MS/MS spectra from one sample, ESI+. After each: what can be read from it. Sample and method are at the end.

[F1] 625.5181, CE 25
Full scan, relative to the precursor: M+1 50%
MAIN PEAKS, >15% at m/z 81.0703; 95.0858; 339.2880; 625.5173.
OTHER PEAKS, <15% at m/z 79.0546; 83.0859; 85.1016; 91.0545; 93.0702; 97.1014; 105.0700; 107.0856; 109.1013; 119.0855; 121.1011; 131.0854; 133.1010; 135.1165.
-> Likely formula C41H70O5 ([M+H-H2O]+, ion C41H69O4+). Likely class: Glycerolipids. Confidence 0.95. Retention 16.1 min.

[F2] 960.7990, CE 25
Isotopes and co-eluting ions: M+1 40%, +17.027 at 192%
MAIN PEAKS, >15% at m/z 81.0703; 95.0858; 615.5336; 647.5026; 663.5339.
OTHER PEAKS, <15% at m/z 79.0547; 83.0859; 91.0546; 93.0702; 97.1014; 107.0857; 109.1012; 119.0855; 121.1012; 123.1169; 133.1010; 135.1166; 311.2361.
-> Level 3: TG 59:9 | C62H102O6 | [M+NH4]+. Only the total of carbons and double bonds is known. Retention 16.1 min.

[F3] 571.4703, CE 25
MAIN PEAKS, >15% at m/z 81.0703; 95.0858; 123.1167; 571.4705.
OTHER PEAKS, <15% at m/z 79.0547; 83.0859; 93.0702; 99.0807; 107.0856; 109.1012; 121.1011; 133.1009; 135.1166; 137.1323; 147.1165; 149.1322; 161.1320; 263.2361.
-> Best ion formula, uncertain: C37H63O4+. Retention 15.9 min.

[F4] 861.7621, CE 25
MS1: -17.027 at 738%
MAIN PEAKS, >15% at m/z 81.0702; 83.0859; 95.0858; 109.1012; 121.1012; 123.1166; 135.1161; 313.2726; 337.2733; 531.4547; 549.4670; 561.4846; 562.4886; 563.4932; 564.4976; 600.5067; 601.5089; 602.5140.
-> Composition C53H101N2O6+; not identified further. Another ion of the same compound would help confirm this. Confidence 0.97. Retention 16.1 min.

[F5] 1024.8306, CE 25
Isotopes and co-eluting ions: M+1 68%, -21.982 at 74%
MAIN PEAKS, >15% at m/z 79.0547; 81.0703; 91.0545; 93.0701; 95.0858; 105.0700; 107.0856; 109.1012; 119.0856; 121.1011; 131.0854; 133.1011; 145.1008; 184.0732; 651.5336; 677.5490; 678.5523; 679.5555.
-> Formula only (level 4): ion C67H110NO6+; adduct uncertain. Retention 16.1 min.

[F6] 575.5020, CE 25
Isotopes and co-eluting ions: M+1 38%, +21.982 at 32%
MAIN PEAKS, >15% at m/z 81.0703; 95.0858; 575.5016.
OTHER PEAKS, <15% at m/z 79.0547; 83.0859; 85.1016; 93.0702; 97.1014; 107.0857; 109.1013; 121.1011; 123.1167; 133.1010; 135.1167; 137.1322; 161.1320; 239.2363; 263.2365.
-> Composition C37H67O4+; not identified further. Confidence 1.00. Retention 15.9 min.

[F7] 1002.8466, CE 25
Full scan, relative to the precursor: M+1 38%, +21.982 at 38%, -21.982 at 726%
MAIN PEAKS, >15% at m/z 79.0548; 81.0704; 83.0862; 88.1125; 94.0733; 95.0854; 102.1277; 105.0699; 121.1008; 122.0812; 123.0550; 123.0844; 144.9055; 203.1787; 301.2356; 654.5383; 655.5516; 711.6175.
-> Composition C65H112NO6+; not identified further. Likely class: Glycerolipids. Confidence 0.98. Retention 16.0 min.

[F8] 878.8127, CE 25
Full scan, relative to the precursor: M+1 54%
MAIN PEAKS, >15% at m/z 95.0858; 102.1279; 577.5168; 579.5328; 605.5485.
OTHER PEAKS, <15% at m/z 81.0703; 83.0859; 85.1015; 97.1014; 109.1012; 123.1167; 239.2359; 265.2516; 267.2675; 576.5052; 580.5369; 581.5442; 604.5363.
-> Composition C55H108NO6+; not identified further. Likely class: Glycerolipids. Confidence 1.00. Retention 16.1 min.

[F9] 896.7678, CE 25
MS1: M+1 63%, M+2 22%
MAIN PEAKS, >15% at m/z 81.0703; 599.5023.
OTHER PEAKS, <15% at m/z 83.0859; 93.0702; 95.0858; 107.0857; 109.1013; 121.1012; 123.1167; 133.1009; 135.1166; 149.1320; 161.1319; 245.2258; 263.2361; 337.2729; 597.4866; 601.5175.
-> triacylglycerol; TG 54:6; C57H98O6; [M+NH4]+. Sum composition; the individual chains are not resolved. Retention 15.9 min.

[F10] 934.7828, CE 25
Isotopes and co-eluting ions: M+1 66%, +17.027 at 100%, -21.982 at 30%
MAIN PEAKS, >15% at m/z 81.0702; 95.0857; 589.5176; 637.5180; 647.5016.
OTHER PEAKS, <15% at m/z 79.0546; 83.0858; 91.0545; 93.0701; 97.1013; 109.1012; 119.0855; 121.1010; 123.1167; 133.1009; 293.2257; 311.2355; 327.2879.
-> [M+NH4]+ of TG 57:8, C60H100O6 (rule-based lipid annotation). Retention 16.2 min.

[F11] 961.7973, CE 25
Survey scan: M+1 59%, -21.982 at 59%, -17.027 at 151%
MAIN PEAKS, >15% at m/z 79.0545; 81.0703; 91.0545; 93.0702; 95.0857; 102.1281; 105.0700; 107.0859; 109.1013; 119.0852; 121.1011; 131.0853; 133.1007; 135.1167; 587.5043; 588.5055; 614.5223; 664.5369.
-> Composition C61H105N2O6+; not identified further. Another ion of the same compound would help confirm this. Confidence 0.96. Retention 16.0 min.

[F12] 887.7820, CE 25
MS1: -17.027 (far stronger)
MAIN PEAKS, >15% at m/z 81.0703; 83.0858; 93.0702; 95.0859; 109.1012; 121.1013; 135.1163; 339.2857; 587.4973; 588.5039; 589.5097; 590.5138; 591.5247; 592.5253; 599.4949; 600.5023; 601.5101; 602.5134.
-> Composition C55H103N2O6+; not identified further. Another ion of the same compound would help confirm this. Confidence 0.98. Retention 16.2 min.

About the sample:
Species: Mus musculus
Acquired on: Thermo Q Exactive Plus Orbitrap
Study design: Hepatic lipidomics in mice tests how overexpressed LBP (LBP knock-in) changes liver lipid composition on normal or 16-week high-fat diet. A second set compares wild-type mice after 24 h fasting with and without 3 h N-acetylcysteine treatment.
Treatment: 24 h fasting, no NAC
Material: liver
Genotype: wild type
Method: positive mode, reversed phase C18
Sample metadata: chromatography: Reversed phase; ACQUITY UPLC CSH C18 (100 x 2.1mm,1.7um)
Title: Lipidomics study on the effect of LBP protein on hepatic lipid composition in mice
